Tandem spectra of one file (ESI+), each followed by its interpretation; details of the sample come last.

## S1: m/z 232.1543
232.154   999 C11H22NO4+ (precursor)
100.112   854 C6H14N+
159.065   804 C7H11O4+ loss of C4H11N
169.086   442 C9H13O3+ loss of C2H9NO
215.091   350
197.081   344
99.044   298 C5H7O2+
109.065   229 C7H9O+
179.070   227
151.075   221 C9H11O2+ loss of C2H11NO2
137.060   160 C8H9O2+ loss of C3H13NO2
208.955   140
115.039   123 C5H7O3+
87.044   114 C4H7O2+
155.070   91 C8H11O3+ loss of C3H11NO
110.105   84
109.101   71 C8H13+
118.123   70 C6H16NO+
95.049   69 C6H7O+
127.075   66 C7H11O2+
107.085   66 C8H11+
108.089   63
123.080   62
139.039   57
157.049   57
85.028   55 C4H5O2+
111.044   55 C6H7O2+
81.070   54 C6H9+
Annotation: Ion formula C11H22NO4+; adduct and structure open. It comes off at 77 s.

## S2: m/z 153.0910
95.049   999 C6H7O+ loss of C3H6O
109.065   155 C7H9O+ loss of C2H4O
93.070   87 C7H9+ loss of C2H4O2
153.091   79 C9H13O2+ (precursor)
111.080   73 C7H11O+ loss of C2H2O
135.080   44 C9H11O+ loss of H2O
111.044   41 C6H7O2+ loss of C3H6
107.086   39
79.054   38
125.060   35
97.065   30
107.049   29
83.049   28
135.044   28
91.054   25
81.070   21
Annotation: Ion formula C9H13O2+; adduct and structure open. It comes off at 73 s.

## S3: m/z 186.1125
186.113   999 C9H16NO3+ (precursor)
123.081   104
81.070   99 C6H9+
110.060   97 C6H8NO+ loss of C3H8O2
168.102   89 C9H14NO2+ loss of H2O
151.075   85 C9H11O2+ loss of H2O + NH3
141.091   57 C8H13O2+ loss of CH3NO
126.055   52 C6H8NO2+ loss of C3H8O
82.065   45 C5H8N+
95.086   41 C7H11+ loss of C2H5NO3
144.066   34 C6H10NO3+ loss of C3H6
126.128   33
98.060   23 C5H8NO+ loss of C4H8O2
140.144   20
105.070   18 C8H9+ loss of CH7NO3
109.065   17 C7H9O+ loss of C2H7NO2
140.070   16 C7H10NO2+ loss of C2H6O
79.054   16 C6H7+
98.096   15 C6H12N+ loss of C3H4O3
168.139   15
170.118   15
126.091   14 C7H12NO+ loss of C2H4O2
168.066   13
138.055   13 C7H8NO2+ loss of C2H8O
100.076   12 C5H10NO+ loss of C4H6O2
86.060   12 C4H8NO+
95.049   12 C6H7O+ loss of C3H9NO2
127.039   11 C6H7O3+ loss of C3H9N
Annotation: Ion formula C9H16NO3+; adduct and structure open. It comes off at 78 s.

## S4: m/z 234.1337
145.050   999 C6H9O4+ loss of C4H11NO
153.091   248 C9H13O2+ loss of CH7NO3
181.086   232 C10H13O3+ loss of 2 H2O + NH3
234.134   222 C10H20NO5+ (precursor)
99.044   211 C5H7O2+
199.096   208 C10H15O4+ loss of H2O + NH3
174.149   158
95.049   143 C6H7O+
171.982   110
199.059   106
135.080   105 C9H11O+ loss of CH9NO4
139.075   100 C8H11O2+ loss of C2H9NO3
163.075   91 C10H11O2+ loss of H9NO3
153.055   87 C8H9O3+ loss of C2H11NO2
171.102   85 C9H15O3+ loss of CH5NO2
90.948   82
101.059   82 C5H9O2+
97.065   67 C6H9O+
111.081   67 C7H11O+
155.071   66 C8H11O3+ loss of C2H9NO2
156.139   62 C9H18NO+ loss of CH2O4
181.051   58
101.024   57 C4H5O3+
93.070   55 C7H9+
90.092   54
189.113   52 C9H17O4+ loss of CH3NO
216.093   52
141.055   48 C7H9O3+ loss of C3H11NO2
Annotation: Ion C10H20NO5+, likely [M+NH4]+ of C10H16O5; structure open. It comes off at 75 s.

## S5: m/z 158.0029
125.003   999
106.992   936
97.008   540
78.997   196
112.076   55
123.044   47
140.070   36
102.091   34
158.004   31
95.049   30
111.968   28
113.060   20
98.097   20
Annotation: Not annotated. It comes off at 69 s.

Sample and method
Source given for the study: environmental samples
Mass spectrometer: Q Exactive
Study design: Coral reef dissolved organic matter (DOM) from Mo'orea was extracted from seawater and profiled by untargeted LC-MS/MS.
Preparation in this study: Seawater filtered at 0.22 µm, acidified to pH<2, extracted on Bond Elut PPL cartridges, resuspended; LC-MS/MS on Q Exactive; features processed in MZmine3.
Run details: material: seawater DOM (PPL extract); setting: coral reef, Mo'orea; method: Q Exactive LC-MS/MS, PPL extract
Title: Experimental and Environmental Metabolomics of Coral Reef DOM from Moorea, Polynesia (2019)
